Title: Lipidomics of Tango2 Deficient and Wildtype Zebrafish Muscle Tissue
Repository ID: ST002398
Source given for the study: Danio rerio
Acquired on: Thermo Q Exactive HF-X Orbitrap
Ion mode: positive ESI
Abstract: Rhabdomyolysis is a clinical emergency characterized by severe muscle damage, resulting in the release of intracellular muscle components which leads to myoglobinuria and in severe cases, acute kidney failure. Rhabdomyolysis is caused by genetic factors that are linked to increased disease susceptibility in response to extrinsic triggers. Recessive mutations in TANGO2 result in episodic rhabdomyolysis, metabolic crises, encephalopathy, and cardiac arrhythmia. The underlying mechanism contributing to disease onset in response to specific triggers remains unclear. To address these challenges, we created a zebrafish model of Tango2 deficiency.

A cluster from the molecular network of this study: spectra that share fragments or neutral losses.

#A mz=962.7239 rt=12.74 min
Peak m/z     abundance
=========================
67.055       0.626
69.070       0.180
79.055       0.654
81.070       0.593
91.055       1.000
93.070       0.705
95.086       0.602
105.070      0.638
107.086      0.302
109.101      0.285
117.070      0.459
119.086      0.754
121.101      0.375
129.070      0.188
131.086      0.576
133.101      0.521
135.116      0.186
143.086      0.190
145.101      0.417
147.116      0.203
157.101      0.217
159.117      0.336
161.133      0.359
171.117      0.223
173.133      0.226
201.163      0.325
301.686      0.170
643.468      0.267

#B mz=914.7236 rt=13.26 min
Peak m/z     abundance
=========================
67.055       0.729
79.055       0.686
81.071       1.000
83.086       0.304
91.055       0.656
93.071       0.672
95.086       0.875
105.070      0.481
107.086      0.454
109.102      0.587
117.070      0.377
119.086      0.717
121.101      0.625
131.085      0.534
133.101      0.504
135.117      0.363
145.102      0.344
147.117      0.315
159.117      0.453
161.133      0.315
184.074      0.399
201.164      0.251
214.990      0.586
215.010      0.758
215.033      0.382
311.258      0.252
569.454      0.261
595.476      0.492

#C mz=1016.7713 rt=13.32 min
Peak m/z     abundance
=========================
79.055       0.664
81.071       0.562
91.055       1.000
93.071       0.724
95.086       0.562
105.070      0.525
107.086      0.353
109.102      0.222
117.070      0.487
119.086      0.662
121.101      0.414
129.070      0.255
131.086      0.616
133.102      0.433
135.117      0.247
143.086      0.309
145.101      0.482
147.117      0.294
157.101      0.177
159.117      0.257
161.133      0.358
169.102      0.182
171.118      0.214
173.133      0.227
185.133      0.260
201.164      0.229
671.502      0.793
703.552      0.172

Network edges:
C - A: 54.047 (+C4H6)
A - B: 48.000 (+C4)

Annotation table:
A: Tentative composition C63H96NO6+.
C: C67H102NO6+; most likely C67H98O6 as [M+NH4]+. No structure assigned. Class: Glycerolipids.
B: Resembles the [M+NH4]+ spectrum of TG 60:12 (m/z 968.7702); the precursor differs by -C4H6. So [M+NH4]+ of C59H92O6. The link is tentative.
